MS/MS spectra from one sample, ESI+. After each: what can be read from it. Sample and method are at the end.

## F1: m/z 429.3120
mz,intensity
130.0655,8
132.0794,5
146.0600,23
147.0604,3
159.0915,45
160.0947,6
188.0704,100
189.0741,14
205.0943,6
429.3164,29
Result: Likely formula C26H40N2O3 ([M+H]+, ion C26H41N2O3+). Likely class: Carboxylic acids and derivatives. Retention 8.2 min.
Structure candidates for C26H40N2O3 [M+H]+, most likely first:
3-(1H-indol-3-yl)-2-(pentadecanoylamino)propanoic acid, CCCCCCCCCCCCCCC(=O)NC(Cc1c[nH]c2ccccc12)C(=O)O (in silico): 0.12
other: 0.88
Fragment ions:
130.0655 C9H8N+
146.0600 C9H8NO+
159.0915 C10H11N2+
188.0704 C11H10NO2+

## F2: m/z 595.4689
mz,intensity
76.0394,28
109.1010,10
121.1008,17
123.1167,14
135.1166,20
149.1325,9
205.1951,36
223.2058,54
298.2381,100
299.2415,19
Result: The ion is C34H63N2O6+. Retention 7.2 min.
Fragment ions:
76.0394 C2H6NO2+
109.1010 C8H13+
121.1008 C9H13+
123.1167 C9H15+
135.1166 C10H15+
149.1325 C11H17+
205.1951 C15H25+
223.2058 C15H27O+
298.2381 C17H32NO3+

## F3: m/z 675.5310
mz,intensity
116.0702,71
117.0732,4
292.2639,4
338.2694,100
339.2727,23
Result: The ion is C40H71N2O6+. Likely class: Carboxylic acids and derivatives. Retention 7.7 min.
Fragment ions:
116.0702 C5H10NO2+
338.2694 C20H36NO3+

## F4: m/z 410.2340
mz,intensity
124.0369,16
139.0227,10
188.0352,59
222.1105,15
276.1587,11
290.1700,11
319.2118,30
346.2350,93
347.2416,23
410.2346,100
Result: Likely formula C20H37NO4S ([M+Na]+, ion C20H37NNaO4S+). Likely class: Carboxylic acids and derivatives. Retention 6.7 min.
Fragment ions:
124.0369 C4H7NNaO2+
188.0352 C5H11NNaO3S+
222.1105 C10H17NNaO3+
290.1700 C18H26OS+•
346.2350 C19H33NNaO3+ (loss of CH4OS)
410.2346 C20H37NNaO4S+ precursor

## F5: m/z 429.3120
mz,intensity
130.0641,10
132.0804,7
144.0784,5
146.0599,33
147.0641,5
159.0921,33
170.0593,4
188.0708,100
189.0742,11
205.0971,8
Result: Likely formula C26H40N2O3 ([M+H]+, ion C26H41N2O3+). Likely class: Carboxylic acids and derivatives. Retention 8.3 min.
Structure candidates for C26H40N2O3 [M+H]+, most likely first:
3-(1H-indol-3-yl)-2-(pentadecanoylamino)propanoic acid, CCCCCCCCCCCCCCC(=O)NC(Cc1c[nH]c2ccccc12)C(=O)O (in silico): 0.12
other: 0.88
Fragment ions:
130.0641 C9H8N+
132.0804 C9H10N+
146.0599 C9H8NO+
159.0921 C10H11N2+
188.0708 C11H10NO2+
205.0971 C11H13N2O2+

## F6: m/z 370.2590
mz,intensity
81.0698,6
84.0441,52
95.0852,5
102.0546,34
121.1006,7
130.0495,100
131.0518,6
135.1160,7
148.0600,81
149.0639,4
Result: Likely formula C20H35NO5 ([M+H]+, ion C20H36NO5+). Likely class: Carboxylic acids and derivatives. Retention 6.9 min.
Fragment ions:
81.0698 C6H9+
84.0441 C4H6NO+
95.0852 C7H11+
102.0546 C4H8NO2+
121.1006 C9H13+
130.0495 C5H8NO3+
135.1160 C10H15+
148.0600 C5H10NO4+

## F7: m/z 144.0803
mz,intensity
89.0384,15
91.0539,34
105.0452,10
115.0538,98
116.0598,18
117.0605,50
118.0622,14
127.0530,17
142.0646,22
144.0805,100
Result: The ion is C10H10N+. Likely class: Indoles and derivatives. Retention 8.4 min.
Fragment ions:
89.0384 C7H5+ (loss of C3H5N)
91.0539 C7H7+ (loss of C3H3N)
115.0538 C9H7+ (loss of CH3N)
127.0530 C10H7+ (loss of NH3)
144.0805 C10H10N+ precursor

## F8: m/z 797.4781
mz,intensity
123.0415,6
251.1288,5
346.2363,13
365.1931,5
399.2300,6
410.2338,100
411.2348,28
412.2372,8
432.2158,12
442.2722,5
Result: Likely formula C20H37NO4S ([2M+Na]+, ion C40H74N2NaO8S2+). Likely class: Carboxylic acids and derivatives. This ion alone may not settle the call. Retention 6.7 min.
Fragment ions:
346.2363 C21H32NO3+

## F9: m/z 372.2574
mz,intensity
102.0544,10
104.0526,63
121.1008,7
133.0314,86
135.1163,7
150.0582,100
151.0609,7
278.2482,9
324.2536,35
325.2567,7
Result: The ion is C20H38NO3S+. Likely class: Carboxylic acids and derivatives. Retention 7.7 min.
Fragment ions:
102.0544 C4H8NO2+
104.0526 C4H10NS+
121.1008 C9H13+
133.0314 C5H9O2S+
135.1163 C10H15+
150.0582 C5H12NO2S+
278.2482 C18H32NO+ (loss of C2H6O2S)
324.2536 C19H34NO3+ (loss of CH4S)

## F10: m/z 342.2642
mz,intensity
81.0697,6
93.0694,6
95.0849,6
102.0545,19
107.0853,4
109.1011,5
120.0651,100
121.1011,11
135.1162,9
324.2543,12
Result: The ion is C19H36NO4+. Likely class: Carboxylic acids and derivatives. Retention 6.9 min.
Fragment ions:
81.0697 C6H9+
93.0694 C7H9+
95.0849 C7H11+
102.0545 C4H8NO2+
107.0853 C8H11+
109.1011 C8H13+
120.0651 C4H10NO3+
121.1011 C9H13+
135.1162 C10H15+

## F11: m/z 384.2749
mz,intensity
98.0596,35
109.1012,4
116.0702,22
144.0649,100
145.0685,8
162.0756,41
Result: The ion is C21H38NO5+. Likely class: Fatty Acyls. Retention 6.9 min.
Fragment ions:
98.0596 C5H8NO+
116.0702 C5H10NO2+
144.0649 C6H10NO3+
162.0756 C6H12NO4+

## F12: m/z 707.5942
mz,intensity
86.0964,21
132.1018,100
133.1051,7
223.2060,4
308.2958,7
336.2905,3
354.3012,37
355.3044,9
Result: The ion is C42H79N2O6+. Likely class: Carboxylic acids and derivatives. Retention 8.0 min.
Fragment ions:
86.0964 C5H12N+
132.1018 C6H14NO2+
354.3012 C24H38N2+•

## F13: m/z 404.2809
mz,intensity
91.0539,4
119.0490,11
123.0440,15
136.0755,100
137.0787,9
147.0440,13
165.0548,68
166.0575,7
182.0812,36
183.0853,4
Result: The ion is C24H38NO4+. Likely class: Carboxylic acids and derivatives. Retention 7.3 min.
Fragment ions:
91.0539 C7H7+
119.0490 C8H7O+
136.0755 C8H10NO+
147.0440 C9H7O2+
165.0548 C9H9O3+
182.0812 C9H12NO3+

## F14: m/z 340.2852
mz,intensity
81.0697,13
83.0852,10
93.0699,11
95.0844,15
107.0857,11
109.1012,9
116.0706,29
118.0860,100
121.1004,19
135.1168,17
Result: The ion is C20H38NO3+. Likely class: Carboxylic acids and derivatives. Retention 7.9 min.
Fragment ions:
81.0697 C6H9+
83.0852 C6H11+
93.0699 C7H9+
95.0844 C7H11+
107.0857 C8H11+
109.1012 C8H13+
116.0706 C5H10NO2+
118.0860 C5H12NO2+
121.1004 C9H13+
135.1168 C10H15+

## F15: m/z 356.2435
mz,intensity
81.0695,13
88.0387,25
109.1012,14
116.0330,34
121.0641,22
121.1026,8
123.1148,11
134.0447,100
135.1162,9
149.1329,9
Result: Likely formula C19H33NO5 ([M+H]+, ion C19H34NO5+). Likely class: Carboxylic acids and derivatives. Retention 7.0 min.
Fragment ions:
81.0695 C6H9+
88.0387 C3H6NO2+
109.1012 C8H13+
116.0330 C4H6NO3+
121.0641 C8H9O+
134.0447 C4H8NO4+
135.1162 C10H15+
149.1329 C11H17+

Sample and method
MS platform: maXis
Run details: method: LC-MS/MS positive mode, maXis Q-ToF; material: synthetic N-acyl amide mixture from C15:1 fatty acid; run type: standard
Title: Synthetic mixtures of acyl amides
